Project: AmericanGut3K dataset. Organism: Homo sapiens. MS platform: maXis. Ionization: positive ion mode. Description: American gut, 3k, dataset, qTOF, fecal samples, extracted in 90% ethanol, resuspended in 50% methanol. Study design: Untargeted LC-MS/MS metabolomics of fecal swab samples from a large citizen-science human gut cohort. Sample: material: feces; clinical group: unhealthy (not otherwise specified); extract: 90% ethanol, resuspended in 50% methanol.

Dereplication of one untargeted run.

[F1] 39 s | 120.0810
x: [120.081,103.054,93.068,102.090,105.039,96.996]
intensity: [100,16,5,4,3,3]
assignment: ["C8H10N+ precursor","C8H7+ loss of NH3",null,null,null,null]
Best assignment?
Composition C8H10N+; not identified further.

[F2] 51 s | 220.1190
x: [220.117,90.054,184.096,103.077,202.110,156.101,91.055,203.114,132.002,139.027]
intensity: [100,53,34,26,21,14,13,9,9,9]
assignment: ["C9H18NO5+ precursor","C3H8NO2+","C9H14NO3+ loss of 2 H2O",null,null,"C8H14NO2+ loss of CH2O2 + H2O",null,null,null,null]
What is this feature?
Composition C9H18NO5+; not identified further.
Ranked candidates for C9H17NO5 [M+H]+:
  pantothenic acid, CC(C)(CO)C(O)C(=O)NCCC(=O)O (0.43)
  none of these (0.57)

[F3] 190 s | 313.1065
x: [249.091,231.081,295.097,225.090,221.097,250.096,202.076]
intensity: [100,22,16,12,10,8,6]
assignment: ["C17H13O2+ loss of CH2O2 + H2O","C17H11O+ loss of CH6O4","C18H15O4+ loss of H2O","C15H13O2+ loss of C3H4O3",null,null,null]
Identity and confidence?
Ion C18H17O5+, likely [M+H]+ of C18H16O5; structure open.

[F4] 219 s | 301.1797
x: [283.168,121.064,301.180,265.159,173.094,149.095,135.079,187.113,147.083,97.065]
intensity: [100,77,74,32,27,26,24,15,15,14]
assignment: ["C19H23O2+ loss of H2O","C8H9O+","C19H25O3+ precursor","C19H21O+ loss of 2 H2O",null,"C10H13O+",null,null,null,"C6H9O+"]
Best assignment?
Composition C19H25O3+; not identified further. Likely class: Steroids and steroid derivatives.

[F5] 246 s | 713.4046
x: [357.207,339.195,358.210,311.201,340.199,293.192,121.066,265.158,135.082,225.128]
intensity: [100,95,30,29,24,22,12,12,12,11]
assignment: ["C22H29O4+","C22H27O3+",null,"C21H27O2+",null,null,"C8H9O+","C19H21O+",null,"C16H17O+"]
What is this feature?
Composition C44H57O8+; not identified further. Likely class: Steroids and steroid derivatives.

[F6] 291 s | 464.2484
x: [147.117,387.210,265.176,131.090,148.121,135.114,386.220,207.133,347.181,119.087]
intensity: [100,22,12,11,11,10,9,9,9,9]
assignment: ["C11H15+",null,null,null,null,null,null,null,null,null]
Which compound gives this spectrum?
Composition C21H38NO10+; not identified further.

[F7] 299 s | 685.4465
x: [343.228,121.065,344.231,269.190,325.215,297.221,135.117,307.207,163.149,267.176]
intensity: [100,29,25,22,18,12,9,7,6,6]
assignment: ["C22H31O3+","C8H9O+",null,"C19H25O+","C22H29O2+","C21H29O+","C10H15+",null,"C12H19+",null]
Which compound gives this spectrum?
Composition C44H61O6+; not identified further. Likely class: Steroids and steroid derivatives.

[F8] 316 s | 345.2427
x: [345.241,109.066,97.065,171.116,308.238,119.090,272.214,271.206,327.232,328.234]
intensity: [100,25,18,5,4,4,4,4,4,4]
assignment: ["C22H33O3+ precursor","C7H9O+","C6H9O+","C13H15+",null,null,"C19H28O+•","C19H27O+ loss of C3H6O2","C22H31O2+ loss of H2O",null]
Which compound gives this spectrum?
Composition C22H33O3+; not identified further. Likely class: Steroids and steroid derivatives.
Ranked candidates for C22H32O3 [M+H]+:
  Testosterone propionate, CCC(=O)OC1CCC2C3CCC4=CC(=O)CCC4(C)C3CCC12C (0.25)
  3-oxo-23,24-bisnor-4-cholenoate, CC(C(=O)O)C1CCC2C3CCC4=CC(=O)CCC4(C)C3CCC12C (0.15)
  CCC1CC2C3CCC4=CC(=O)CCC4C3CCC2(C)C1C(=O)CO (0.09)
  CC12CCC(=O)C=C1CCC1C2CCC2(C)C(C(=O)CCO)CCC12 (0.04)
  CC(=O)C1(CO)CCC2C3CCC4=CC(=O)CCC4(C)C3CCC21C (0.04)
  none of these (0.43)

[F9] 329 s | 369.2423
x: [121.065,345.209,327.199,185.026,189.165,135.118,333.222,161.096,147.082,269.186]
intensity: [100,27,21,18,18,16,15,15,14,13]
assignment: ["C8H9O+",null,null,null,null,null,"C24H29O+ loss of 2 H2O","C11H13O+",null,null]
Annotation?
Composition C24H33O3+; not identified further.
Ranked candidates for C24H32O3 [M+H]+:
  CCC=CCOC1CC2C(CCC3(C)C(=O)CCC23)C2(C)C=CC(=O)C=C12 (0.10)
  none of these (0.90)

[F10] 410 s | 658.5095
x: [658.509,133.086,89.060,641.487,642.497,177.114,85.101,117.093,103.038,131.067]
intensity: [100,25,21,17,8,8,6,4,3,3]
assignment: ["C33H72NO11+ precursor","C6H13O3+","C4H9O2+",null,null,"C11H15NO+•","C6H13+",null,"C4H7O3+",null]
What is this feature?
Composition C33H72NO11+; not identified further. Likely class: Organooxygen compounds.

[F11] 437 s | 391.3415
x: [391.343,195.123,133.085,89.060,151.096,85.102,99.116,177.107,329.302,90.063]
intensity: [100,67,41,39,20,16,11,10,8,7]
assignment: ["C22H47O5+ precursor","C8H19O5+",null,null,"C6H15O4+",null,"C7H15+",null,null,null]
Identity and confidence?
Ion C22H47O5+, likely [M+H]+ of C22H46O5; structure open. Likely class: Organooxygen compounds.
Ranked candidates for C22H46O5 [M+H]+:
  2-[2-[2-(2-tetradecoxyethoxy)ethoxy]ethoxy]ethanol, CCCCCCCCCCCCCCOCCOCCOCCOCCO (0.48)
  none of these (0.52)

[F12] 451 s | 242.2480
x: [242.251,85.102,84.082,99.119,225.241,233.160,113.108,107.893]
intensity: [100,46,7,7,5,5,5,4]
assignment: [null,"C6H13+",null,null,null,null,null,null]
Annotation?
Composition C15H32NO+; not identified further.
